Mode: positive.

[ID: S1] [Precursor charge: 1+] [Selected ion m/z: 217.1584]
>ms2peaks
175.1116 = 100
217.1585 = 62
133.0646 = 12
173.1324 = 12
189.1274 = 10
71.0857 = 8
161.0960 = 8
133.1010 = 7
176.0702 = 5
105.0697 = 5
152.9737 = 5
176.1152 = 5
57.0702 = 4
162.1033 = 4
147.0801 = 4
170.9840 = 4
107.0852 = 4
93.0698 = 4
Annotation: Composition C15H21O+; not identified further. Observed at 4.2 min.

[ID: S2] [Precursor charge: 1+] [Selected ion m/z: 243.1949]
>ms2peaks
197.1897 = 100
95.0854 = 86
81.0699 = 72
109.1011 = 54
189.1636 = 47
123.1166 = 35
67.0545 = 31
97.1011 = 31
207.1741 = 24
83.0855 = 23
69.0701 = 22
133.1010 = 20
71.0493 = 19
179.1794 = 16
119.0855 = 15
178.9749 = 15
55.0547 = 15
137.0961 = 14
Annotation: Ion C14H27O3+, likely [M+H]+ of C14H26O3; structure open. Observed at 4.2 min.
Structure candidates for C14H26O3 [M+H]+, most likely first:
13-keto myristic acid, CC(=O)CCCCCCCCCCCC(=O)O, p=12%
not listed, p=88%

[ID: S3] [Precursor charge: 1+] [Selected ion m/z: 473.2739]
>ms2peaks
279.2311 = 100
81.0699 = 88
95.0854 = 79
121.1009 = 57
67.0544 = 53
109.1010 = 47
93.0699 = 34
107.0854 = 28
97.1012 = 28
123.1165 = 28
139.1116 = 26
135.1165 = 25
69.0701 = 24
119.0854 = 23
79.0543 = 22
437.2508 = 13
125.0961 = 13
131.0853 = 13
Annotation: Level 3: related to FA 18:2;O, with +C6H8O6 (+176.0321 Da). So [M+H]+ of C24H40O9. Treat the relationship as a lead only. Observed at 4.8 min.

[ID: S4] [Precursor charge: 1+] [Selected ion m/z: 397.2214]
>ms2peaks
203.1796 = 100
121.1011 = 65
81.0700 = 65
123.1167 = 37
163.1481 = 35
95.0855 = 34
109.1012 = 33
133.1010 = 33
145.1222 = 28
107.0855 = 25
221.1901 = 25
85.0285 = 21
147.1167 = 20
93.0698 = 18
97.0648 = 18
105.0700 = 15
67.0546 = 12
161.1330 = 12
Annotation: Composition C21H33O7+; not identified further. Observed at 4.5 min.

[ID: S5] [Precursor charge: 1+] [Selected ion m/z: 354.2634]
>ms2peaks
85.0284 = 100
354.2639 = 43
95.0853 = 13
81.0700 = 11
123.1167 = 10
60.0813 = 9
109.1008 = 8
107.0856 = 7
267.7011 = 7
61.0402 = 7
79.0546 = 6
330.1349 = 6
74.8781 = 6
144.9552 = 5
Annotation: Composition C20H36NO4+; not identified further. Observed at 5.0 min.

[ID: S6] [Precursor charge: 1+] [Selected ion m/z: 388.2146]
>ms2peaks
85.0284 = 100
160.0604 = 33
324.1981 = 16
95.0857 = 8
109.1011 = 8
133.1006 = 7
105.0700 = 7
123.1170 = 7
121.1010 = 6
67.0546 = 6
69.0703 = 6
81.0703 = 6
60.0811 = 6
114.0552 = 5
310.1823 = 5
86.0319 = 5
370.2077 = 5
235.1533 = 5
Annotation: Tentative composition C19H34NO5S+. Another ion of the same compound would help confirm this. Observed at 4.8 min.

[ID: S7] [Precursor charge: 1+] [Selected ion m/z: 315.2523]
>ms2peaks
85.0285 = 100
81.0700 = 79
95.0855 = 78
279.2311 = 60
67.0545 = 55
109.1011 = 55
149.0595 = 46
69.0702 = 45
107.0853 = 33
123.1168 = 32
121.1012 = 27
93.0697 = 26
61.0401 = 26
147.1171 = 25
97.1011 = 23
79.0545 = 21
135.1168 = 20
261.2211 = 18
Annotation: Composition C18H35O4+; not identified further. Observed at 4.9 min.

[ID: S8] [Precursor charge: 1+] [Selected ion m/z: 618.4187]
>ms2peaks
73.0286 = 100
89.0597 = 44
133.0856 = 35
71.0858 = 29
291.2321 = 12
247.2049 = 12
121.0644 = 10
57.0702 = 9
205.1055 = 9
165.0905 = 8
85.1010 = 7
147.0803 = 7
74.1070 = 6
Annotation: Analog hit: Nonoxynol-9 | CCCCCCCCCc1ccc(OCCOCCOCCOCCOCCOCCOCCOCCOCCO)cc1 | [M+NH4]+ | delta -16.0313 | -CH4. Formula C32H56O10, [M+NH4]+. The link is tentative. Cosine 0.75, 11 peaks. Observed at 7.2 min.

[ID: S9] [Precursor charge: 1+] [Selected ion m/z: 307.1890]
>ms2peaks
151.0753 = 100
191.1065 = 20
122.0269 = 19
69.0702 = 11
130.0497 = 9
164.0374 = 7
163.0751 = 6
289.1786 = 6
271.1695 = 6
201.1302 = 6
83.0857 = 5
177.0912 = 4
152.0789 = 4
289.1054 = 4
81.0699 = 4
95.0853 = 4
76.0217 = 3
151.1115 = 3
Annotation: Ion C18H27O4+, likely [M+H]+ of C18H26O4; structure open. Observed at 4.3 min.
Structure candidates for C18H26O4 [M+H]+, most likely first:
5'-Carboxy-gamma-chromanol, Cc1c(O)cc2c(c1C)OC(C)(CCCC(C)C(=O)O)CC2, p=43%
not listed, p=57%

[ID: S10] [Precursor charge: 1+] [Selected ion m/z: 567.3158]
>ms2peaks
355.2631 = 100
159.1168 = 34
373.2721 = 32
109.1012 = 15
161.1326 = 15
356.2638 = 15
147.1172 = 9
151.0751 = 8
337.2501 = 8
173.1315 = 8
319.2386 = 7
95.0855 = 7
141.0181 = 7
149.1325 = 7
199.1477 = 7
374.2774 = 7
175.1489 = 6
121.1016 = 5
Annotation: Composition C30H47O10+; not identified further. Class: Steroids and steroid derivatives. Observed at 4.3 min.

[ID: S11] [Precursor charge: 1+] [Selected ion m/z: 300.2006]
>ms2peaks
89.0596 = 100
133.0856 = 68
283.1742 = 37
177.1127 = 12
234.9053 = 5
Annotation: Hexaethylene glycol, OCCOCCOCCOCCOCCOCCO or a close isomer (C12H26O7, [M+NH4]+). Class: Organooxygen compounds. Observed at 11.7 min.
Structure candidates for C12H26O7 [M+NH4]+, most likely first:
Hexaethylene glycol, OCCOCCOCCOCCOCCOCCO, p=47%
not listed, p=53%

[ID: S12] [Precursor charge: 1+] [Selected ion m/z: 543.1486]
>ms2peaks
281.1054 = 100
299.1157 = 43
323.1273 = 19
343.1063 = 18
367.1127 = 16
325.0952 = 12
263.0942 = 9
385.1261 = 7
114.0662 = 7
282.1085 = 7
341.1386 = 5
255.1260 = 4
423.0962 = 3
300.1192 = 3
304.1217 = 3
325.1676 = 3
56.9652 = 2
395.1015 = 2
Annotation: No annotation. Observed at 4.5 min.

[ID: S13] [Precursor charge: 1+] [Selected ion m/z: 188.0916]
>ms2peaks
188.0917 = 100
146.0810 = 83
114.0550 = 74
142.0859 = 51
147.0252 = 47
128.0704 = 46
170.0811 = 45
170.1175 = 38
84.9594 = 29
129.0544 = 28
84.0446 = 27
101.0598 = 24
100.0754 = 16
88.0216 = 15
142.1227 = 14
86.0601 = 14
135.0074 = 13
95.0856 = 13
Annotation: Ion C8H14NO4+, likely [M+H]+ of C8H13NO4; structure open. Observed at 5.1 min.

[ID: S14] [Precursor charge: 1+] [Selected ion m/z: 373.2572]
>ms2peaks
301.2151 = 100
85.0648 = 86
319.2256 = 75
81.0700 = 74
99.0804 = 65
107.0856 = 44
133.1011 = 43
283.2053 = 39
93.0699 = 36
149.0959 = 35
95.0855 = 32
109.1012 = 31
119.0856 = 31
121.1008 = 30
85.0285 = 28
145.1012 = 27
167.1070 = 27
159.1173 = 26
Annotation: Composition C20H37O6+; not identified further. Observed at 4.8 min.

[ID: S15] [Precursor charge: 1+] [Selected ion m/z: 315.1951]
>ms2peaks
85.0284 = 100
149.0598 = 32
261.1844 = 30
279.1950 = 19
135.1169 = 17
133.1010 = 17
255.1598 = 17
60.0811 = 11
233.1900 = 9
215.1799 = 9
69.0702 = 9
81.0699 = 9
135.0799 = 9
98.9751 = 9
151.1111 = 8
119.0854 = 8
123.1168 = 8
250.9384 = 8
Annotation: Composition C20H27O3+; not identified further. Observed at 4.9 min.

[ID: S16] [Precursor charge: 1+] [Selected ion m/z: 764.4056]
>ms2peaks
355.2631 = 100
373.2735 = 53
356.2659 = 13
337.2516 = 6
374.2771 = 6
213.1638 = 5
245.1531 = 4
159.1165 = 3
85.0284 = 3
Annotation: Ion C36H62NO16+, likely [M+NH4]+ of C36H58O16; structure open. Observed at 4.2 min.
Structure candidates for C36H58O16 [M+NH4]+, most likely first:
CC(CCC(=O)O)C1CCC2C3C(O)CC4CC(OC5OC(C(=O)O)C(O)C(OC6OC(CO)C(O)C(O)C6O)C5O)CCC4(C)C3CC(O)C12C (in silico), p=6%
CC(CCC(=O)O)C1CCC2C3C(O)CC4CC(OC5OC(C(=O)O)C(OC6OC(CO)C(O)C(O)C6O)C(O)C5O)CCC4(C)C3CC(O)C12C (in silico), p=5%
not listed, p=89%

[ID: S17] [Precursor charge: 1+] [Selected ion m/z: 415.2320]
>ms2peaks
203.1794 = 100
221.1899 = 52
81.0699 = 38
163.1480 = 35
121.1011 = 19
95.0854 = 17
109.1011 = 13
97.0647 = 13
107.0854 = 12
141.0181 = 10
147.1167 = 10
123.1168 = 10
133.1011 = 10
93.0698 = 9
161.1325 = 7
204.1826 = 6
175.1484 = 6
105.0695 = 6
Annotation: Composition C21H35O8+; not identified further. Observed at 4.5 min.

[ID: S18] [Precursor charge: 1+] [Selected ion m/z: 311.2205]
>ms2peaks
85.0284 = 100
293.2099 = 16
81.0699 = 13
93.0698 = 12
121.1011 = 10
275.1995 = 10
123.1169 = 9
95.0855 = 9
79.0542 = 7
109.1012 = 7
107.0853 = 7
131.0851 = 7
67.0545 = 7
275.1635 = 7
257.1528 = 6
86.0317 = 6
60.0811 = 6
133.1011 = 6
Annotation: Composition C18H31O4+; not identified further. Observed at 4.3 min.

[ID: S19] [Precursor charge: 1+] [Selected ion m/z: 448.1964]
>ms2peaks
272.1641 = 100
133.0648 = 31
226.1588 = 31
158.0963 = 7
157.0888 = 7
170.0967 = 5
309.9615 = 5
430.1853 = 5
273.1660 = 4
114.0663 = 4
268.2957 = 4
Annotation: Composition C23H30NO8+; not identified further. Observed at 5.1 min.
Structure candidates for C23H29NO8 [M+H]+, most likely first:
CN1CCC23CCCCC2C1C(=O)c1ccc(OC2OC(C(=O)O)C(O)C(O)C2O)cc13, p=21%
CNCCC(Oc1ccc(OC2OC(C(=O)O)C(O)C(O)C2O)cc1C)c1ccccc1, p=5%
not listed, p=74%

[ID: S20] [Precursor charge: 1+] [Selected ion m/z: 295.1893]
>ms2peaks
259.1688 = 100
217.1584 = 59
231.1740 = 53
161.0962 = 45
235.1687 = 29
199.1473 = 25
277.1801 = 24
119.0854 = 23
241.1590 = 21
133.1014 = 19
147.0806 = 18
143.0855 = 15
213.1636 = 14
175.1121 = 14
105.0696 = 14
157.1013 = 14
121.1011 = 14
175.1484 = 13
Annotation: Composition C17H27O4+; not identified further. Observed at 4.9 min.

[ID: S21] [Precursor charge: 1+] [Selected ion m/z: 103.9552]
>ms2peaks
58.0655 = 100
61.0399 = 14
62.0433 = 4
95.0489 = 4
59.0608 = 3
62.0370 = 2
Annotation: Unknown. Observed at 10.3 min.

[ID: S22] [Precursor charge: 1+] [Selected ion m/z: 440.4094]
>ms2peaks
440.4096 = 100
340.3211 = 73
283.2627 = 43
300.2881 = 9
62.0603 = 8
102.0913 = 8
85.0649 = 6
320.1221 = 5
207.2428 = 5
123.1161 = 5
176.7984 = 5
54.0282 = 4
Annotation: Ion C27H54NO3+, likely [M+H]+ of C27H53NO3; structure open. Observed at 6.8 min.
Structure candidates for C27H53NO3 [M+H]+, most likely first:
CCCCCCCCCCCCCCCC(=O)OCCN1C(C)(C)CC(O)CC1(C)C (in silico), p=20%
not listed, p=80%

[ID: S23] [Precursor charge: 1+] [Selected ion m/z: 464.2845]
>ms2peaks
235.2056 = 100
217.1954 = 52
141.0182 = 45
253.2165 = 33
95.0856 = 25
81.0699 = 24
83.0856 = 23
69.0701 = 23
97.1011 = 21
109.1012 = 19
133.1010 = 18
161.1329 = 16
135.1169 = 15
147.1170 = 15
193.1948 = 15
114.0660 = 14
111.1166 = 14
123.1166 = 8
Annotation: Ion C22H42NO9+, likely [M+NH4]+ of C22H38O9; structure open. Observed at 4.8 min.

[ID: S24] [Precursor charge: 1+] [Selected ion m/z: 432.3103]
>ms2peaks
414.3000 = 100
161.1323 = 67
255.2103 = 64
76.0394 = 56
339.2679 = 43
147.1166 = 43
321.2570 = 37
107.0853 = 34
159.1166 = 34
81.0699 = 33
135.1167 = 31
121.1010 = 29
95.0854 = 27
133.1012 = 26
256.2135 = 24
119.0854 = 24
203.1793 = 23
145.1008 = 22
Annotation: Composition C26H42NO4+; not identified further. Observed at 4.5 min.

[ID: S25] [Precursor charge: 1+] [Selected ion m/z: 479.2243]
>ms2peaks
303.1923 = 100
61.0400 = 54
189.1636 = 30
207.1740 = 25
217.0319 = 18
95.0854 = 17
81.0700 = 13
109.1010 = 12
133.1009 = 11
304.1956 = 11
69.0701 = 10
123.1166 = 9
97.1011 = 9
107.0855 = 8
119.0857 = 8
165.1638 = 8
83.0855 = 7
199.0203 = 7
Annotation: Ion C23H36NaO9+, likely [M+Na]+ of C23H36O9; structure open. Observed at 4.6 min.

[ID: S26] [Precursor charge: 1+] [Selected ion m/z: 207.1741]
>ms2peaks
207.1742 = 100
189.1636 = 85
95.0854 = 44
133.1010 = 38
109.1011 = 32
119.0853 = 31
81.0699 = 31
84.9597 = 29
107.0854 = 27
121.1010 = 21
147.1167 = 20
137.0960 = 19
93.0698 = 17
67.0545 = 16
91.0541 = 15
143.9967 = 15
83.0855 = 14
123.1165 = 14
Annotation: Composition C14H23O+; not identified further. Observed at 4.2 min.

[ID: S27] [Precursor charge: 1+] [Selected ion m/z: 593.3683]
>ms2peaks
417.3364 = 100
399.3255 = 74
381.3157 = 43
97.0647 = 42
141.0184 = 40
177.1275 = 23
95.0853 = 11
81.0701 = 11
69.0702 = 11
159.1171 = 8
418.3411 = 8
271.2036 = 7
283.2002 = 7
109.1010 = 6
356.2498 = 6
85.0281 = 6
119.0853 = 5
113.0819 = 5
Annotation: Ion C33H53O9+, likely [M+H]+ of C33H52O9; structure open. Observed at 5.4 min.

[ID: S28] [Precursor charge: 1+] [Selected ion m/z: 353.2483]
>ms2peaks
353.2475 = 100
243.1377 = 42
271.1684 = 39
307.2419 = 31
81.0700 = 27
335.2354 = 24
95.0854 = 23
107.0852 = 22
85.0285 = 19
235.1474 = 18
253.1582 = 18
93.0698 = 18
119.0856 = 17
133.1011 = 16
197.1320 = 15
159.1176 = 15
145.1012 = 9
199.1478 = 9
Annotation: Composition C24H33O2+; not identified further. Observed at 4.6 min.

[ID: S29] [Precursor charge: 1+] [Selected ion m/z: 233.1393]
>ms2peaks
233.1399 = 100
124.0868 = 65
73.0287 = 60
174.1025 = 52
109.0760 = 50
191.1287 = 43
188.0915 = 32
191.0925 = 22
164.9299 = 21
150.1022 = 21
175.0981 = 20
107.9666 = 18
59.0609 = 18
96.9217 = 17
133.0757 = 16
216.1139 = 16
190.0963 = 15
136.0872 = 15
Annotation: Composition C12H17N4O+; not identified further. Another ion of the same compound would help confirm this. Observed at 11.8 min.

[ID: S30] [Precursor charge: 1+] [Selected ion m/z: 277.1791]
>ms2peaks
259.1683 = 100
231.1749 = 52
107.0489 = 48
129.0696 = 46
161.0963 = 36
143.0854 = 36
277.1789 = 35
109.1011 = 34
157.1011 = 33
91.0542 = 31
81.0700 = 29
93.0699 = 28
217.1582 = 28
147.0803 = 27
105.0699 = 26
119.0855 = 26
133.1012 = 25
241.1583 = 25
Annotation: Composition C17H25O3+; not identified further. Observed at 4.9 min.

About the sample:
Organism or sample type: Homo sapiens
Mass spectrometer: Q Exactive
Clinical group: type 1 diabetes, overweight
Material: urine
Method: C18 RP-UHPLC, positive mode, Q Exactive
Title: IIN - Seed Urine Data
Keywords: Urine, Diabetes, Human
Accession: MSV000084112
